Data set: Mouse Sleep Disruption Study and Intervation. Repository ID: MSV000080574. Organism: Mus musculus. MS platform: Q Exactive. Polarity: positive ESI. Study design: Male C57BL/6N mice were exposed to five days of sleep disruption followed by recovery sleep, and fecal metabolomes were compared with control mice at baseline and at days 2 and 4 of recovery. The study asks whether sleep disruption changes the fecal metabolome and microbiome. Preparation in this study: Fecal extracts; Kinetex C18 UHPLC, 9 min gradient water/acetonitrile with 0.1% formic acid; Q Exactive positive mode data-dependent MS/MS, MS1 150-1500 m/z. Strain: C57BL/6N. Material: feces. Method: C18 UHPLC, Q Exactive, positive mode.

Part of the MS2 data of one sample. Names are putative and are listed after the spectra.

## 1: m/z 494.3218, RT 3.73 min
  81.0701 / 65 (C6H9+)
  95.0604 / 113 (C5H7N2+)
  95.0855 / 66 (C7H11+)
  110.0714 / 504 (C5H8N3+)
  152.0820 / 249 (C7H10N3O+)
  156.0769 / 188 (C6H10N3O2+)
  180.0767 / 48 (C8H10N3O2+)
  182.0812 / 70 (C9H12NO3+)
  198.0872 / 154 (C8H12N3O3+)
  406.3066 / 174 (C23H40N3O3+)
  407.3078 / 47
  448.3164 / 114 (C25H42N3O4+)
  452.3117 / 82 (C24H42N3O5+)
  494.3227 / 999 (C26H44N3O6+ precursor)
## 2: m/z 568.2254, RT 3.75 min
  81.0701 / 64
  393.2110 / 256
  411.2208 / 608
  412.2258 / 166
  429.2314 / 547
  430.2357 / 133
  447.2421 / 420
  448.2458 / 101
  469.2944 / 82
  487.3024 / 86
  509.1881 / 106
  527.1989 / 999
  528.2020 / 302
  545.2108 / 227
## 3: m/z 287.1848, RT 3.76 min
  57.0340 / 280 (C3H5O+)
  67.0546 / 579 (C5H7+)
  81.0701 / 999 (C6H9+)
  83.0858 / 249 (C6H11+)
  93.0701 / 600 (C7H9+)
  95.0856 / 485 (C7H11+)
  107.0857 / 249 (C8H11+)
  121.1010 / 277
  133.1013 / 308
  135.1169 / 489 (C10H15+)
  149.1326 / 841 (C11H17+)
  159.1171 / 869 (C12H15+)
  177.1276 / 579 (C12H17O+)
  195.1381 / 763 (C12H19O2+)
## 4: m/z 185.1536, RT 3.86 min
  55.0548 / 207 (C4H7+)
  57.0704 / 214 (C4H9+)
  69.0703 / 609 (C5H9+)
  81.0701 / 229 (C6H9+)
  83.0858 / 662 (C6H11+)
  84.9599 / 269
  93.0700 / 361 (C7H9+)
  95.0856 / 193 (C7H11+)
  97.0649 / 244 (C6H9O+)
  107.0856 / 315 (C8H11+)
  111.0806 / 223 (C7H11O+)
  121.1013 / 255
  149.1327 / 999 (C11H17+)
  167.1433 / 432 (C11H19O+)
## 5: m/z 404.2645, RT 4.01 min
  95.0857 / 149 (C7H11+)
  97.1013 / 165 (C7H13+)
  125.0962 / 328 (C8H13O+)
  153.0912 / 873 (C9H13O2+)
  171.1021 / 271 (C9H15O3+)
  189.1122 / 885 (C9H17O4+)
  287.2002 / 185 (C19H27O2+)
  305.2104 / 200 (C19H29O3+)
  315.1946 / 219 (C20H27O3+)
  333.2057 / 858 (C20H29O4+)
  334.2085 / 167
  351.2168 / 999 (C20H31O5+)
  352.2204 / 238
  369.2324 / 189
## 6: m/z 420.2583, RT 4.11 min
  81.0701 / 133 (C6H9+)
  95.0857 / 105 (C7H11+)
  107.0856 / 181 (C8H11+)
  109.1013 / 355 (C8H13+)
  123.0553 / 596
  125.0961 / 149 (C8H13O+)
  133.1013 / 713
  151.1119 / 728 (C10H15O+)
  169.1225 / 317 (C10H17O2+)
  179.1069 / 140 (C11H15O2+)
  189.1122 / 260 (C9H17O4+)
  197.1171 / 232 (C11H17O3+)
  215.1281 / 999 (C11H19O4+)
  216.1313 / 112
## 7: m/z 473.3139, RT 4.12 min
  81.0701 / 741 (C6H9+)
  95.0857 / 999 (C7H11+)
  107.0856 / 749 (C8H11+)
  109.1012 / 617 (C8H13+)
  119.0858 / 637 (C9H11+)
  121.1013 / 539
  133.1014 / 712
  147.1168 / 517 (C11H15+)
  159.1169 / 612 (C12H15+)
  161.1327 / 583 (C12H17+)
  173.1329 / 620 (C13H17+)
  175.1478 / 593 (C13H19+)
  187.1485 / 716 (C14H19+)
  189.1639 / 552 (C14H21+)
## 8: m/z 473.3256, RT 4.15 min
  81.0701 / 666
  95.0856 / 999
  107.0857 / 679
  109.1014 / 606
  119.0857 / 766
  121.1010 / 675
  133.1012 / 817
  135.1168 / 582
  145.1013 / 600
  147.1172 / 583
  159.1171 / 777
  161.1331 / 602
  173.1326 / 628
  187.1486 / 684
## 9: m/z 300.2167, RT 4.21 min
  67.0546 / 190 (C5H7+)
  69.0703 / 204 (C5H9+)
  79.0545 / 293 (C6H7+)
  81.0701 / 354 (C6H9+)
  93.0701 / 498 (C7H9+)
  95.0857 / 254 (C7H11+)
  107.0857 / 408 (C8H11+)
  109.1014 / 189 (C8H13+)
  121.1013 / 285
  139.0754 / 201 (C8H11O2+)
  161.1322 / 171 (C12H17+)
  163.1484 / 999 (C12H19+)
  187.1483 / 201 (C14H19+)
  283.1728 / 457
## 10: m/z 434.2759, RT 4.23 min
  95.0856 / 73 (C7H11+)
  121.1012 / 175
  123.0553 / 148
  138.0550 / 348
  139.1119 / 113 (C9H15O+)
  163.1119 / 122 (C11H15O+)
  181.1225 / 78 (C11H17O2+)
  209.1172 / 119 (C12H17O3+)
  227.1279 / 373 (C12H19O4+)
  228.1318 / 78
  229.1436 / 144 (C12H21O4+)
  245.1384 / 999 (C12H21O5+)
  246.1418 / 120
  381.2281 / 94 (C21H33O6+)
## 11: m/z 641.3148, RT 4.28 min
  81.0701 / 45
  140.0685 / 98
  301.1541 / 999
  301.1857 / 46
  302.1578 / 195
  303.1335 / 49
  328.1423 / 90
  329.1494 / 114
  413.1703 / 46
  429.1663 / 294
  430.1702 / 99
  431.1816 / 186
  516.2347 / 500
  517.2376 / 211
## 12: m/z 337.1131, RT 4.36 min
  85.0286 / 999 (C4H5O2+)
  86.0319 / 43
  97.0285 / 380 (C5H5O2+)
  115.0391 / 129 (C5H7O3+)
  127.0391 / 248 (C6H7O3+)
  145.0497 / 34
  157.0494 / 31
  175.0603 / 232 (C7H11O5+)
## 13: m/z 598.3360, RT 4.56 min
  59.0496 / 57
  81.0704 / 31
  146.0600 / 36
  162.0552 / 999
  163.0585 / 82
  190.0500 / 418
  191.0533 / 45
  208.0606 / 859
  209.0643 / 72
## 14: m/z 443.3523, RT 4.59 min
  81.0702 / 324 (C6H9+)
  85.0286 / 999 (C4H5O2+)
  93.0699 / 266 (C7H9+)
  95.0856 / 535 (C7H11+)
  107.0855 / 308 (C8H11+)
  109.1013 / 331 (C8H13+)
  119.0854 / 260 (C9H11+)
  121.1012 / 348
  133.1014 / 360
  145.1011 / 251 (C11H13+)
  147.1168 / 312 (C11H15+)
  149.0963 / 561 (C10H13O+)
  175.1482 / 268 (C13H19+)
  189.1639 / 278 (C14H21+)
## 15: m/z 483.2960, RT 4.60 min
  67.0546 / 449 (C5H7+)
  71.0859 / 435 (C5H11+)
  81.0700 / 999 (C6H9+)
  95.0857 / 955 (C7H11+)
  107.0855 / 552 (C8H11+)
  109.1013 / 679 (C8H13+)
  119.0856 / 517 (C9H11+)
  133.1012 / 427
  145.1014 / 492 (C11H13+)
  147.1168 / 469 (C11H15+)
  159.1169 / 565 (C12H15+)
  173.1328 / 550 (C13H17+)
  185.1325 / 424 (C14H17+)
  187.1478 / 545 (C14H19+)
## 16: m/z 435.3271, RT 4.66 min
  81.0701 / 362 (C6H9+)
  95.0856 / 438 (C7H11+)
  107.0855 / 273 (C8H11+)
  109.1012 / 425 (C8H13+)
  119.0857 / 295 (C9H11+)
  121.1010 / 334
  133.1016 / 349
  145.1009 / 278 (C11H13+)
  159.1170 / 355 (C12H15+)
  187.1484 / 444 (C14H19+)
  189.1636 / 999 (C14H21+)
  199.1480 / 320 (C15H19+)
  201.1638 / 642 (C15H21+)
  435.3245 / 478 (C30H43O2+ precursor)
## 17: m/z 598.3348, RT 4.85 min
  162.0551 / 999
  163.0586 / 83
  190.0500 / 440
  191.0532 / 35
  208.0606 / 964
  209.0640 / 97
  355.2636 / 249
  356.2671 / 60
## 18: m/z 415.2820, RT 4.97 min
  81.0701 / 107 (C6H9+)
  95.0856 / 103 (C7H11+)
  107.0856 / 107 (C8H11+)
  109.1013 / 109 (C8H13+)
  119.0856 / 233 (C9H11+)
  121.1014 / 103
  135.1169 / 112 (C10H15+)
  147.1169 / 149 (C11H15+)
  161.1328 / 96 (C12H17+)
  337.2528 / 111 (C24H33O+)
  355.2635 / 299 (C24H35O2+)
  356.2666 / 108
  357.2789 / 518 (C24H37O2+)
  415.2811 / 999 (C24H40NaO4+ precursor)
## 19: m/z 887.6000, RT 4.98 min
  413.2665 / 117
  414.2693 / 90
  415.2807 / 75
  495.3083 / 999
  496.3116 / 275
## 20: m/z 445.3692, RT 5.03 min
  81.0701 / 114 (C6H9+)
  95.0856 / 222 (C7H11+)
  107.0856 / 109 (C8H11+)
  109.1014 / 146 (C8H13+)
  119.0855 / 129 (C9H11+)
  121.1013 / 111
  149.0963 / 999 (C10H13O+)
  150.0995 / 113
  161.1328 / 112 (C12H17+)
  175.1484 / 101 (C13H19+)
  201.1638 / 128 (C15H21+)
  219.1748 / 141 (C15H23O+)
  409.3475 / 97 (C29H45O+)
  427.3588 / 159 (C29H47O2+)
## 21: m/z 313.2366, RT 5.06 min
  67.0546 / 566 (C5H7+)
  69.0703 / 619 (C5H9+)
  71.0859 / 349 (C5H11+)
  81.0701 / 772 (C6H9+)
  83.0857 / 620 (C6H11+)
  93.0699 / 501 (C7H9+)
  95.0856 / 714 (C7H11+)
  97.1013 / 597 (C7H13+)
  107.0856 / 425 (C8H11+)
  109.1012 / 521 (C8H13+)
  121.1012 / 464
  135.1168 / 387 (C10H15+)
  277.2159 / 964 (C18H29O2+)
  295.2261 / 999 (C18H31O3+)
## 22: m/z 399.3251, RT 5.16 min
  81.0701 / 810 (C6H9+)
  85.0286 / 443 (C4H5O2+)
  95.0856 / 995 (C7H11+)
  107.0856 / 683 (C8H11+)
  109.1013 / 608 (C8H13+)
  121.1013 / 508
  135.1169 / 616 (C10H15+)
  149.1327 / 814 (C11H17+)
  161.1327 / 601 (C12H17+)
  163.1483 / 963 (C12H19+)
  175.1483 / 505 (C13H19+)
  296.2944 / 495
  381.3155 / 547 (C27H41O+)
  399.3264 / 999 (C27H43O2+ precursor)

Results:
1 (494.3218): Ion C26H44N3O6+, likely [M+H]+ of C26H43N3O6; structure open. Likely class: Carboxylic acids and derivatives.
Possible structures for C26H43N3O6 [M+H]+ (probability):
- CC(=O)N(C(=O)CCCCCCCCCCCCCCCCC(=O)O)C(Cc1cnc[nH]1)C(=O)O (in silico) 0.17
- other 0.83
2 (568.2254): Not annotated.
3 (287.1848): The ion is C15H27O5+. Estimated probability 0.97.
4 (185.1536): The ion is C11H21O2+.
5 (404.2645): Ion C20H38NO7+, likely [M+NH4]+ of C20H34O7; structure open. Estimated probability 0.95.
6 (420.2583): Ion C20H38NO8+, likely [M+NH4]+ of C20H34O8; structure open.
7 (473.3139): Best formula C31H40N2O2 as [M+H]+; not identified further.
8 (473.3256): Not annotated.
9 (300.2167): Ion C16H30NO4+, likely [M+NH4]+ of C16H26O4; structure open.
10 (434.2759): The ion is C21H40NO8+.
11 (641.3148): Unassigned.
12 (337.1131): Precursor ion composition C13H21O10+; no structure assigned.
13 (598.3360): Unknown.
14 (443.3523): The ion is C29H47O3+.
15 (483.2960): Level 4: C26H42O8 | [M+H]+.
16 (435.3271): Ion formula probably C30H43O2+. This ion alone may not settle the call.
17 (598.3348): Unassigned.
18 (415.2820): The ion is C24H40NaO4+. Likely class: Steroids and steroid derivatives.
19 (887.6000): Not annotated.
20 (445.3692): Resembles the [M+H]+ spectrum of Allobetulin (CC1(C)CCC23CCC4(C)C(CCC5C6(C)CCC(O)C(C)(C)C6CCC54C)C2C1OC3, m/z 443.3884); the precursor differs by +O -CH2. (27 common, 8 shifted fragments) Formula C29H48O3, [M+H]+. Treat the relationship as a lead only.
21 (313.2366): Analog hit: FA 18:2 | [M+H]+ | delta +31.9898 | +O2. (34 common, 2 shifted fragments) So [M+H]+ of C18H32O4. Reads as two more oxygens. The formula is firmer than the structure.
22 (399.3251): Level 3: related to the [M+H-H2O]+ ion of 24(S)-hydroxycholesterol, CC(C)C(O)CCC(C)C1CCC2C3CC=C4CC(O)CCC4(C)C3CCC12C, with +O -H2 (+13.9793 Da). (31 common, 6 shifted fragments) That gives C27H43O2+. Likely change: CH2 oxidized to a carbonyl. The link is tentative.
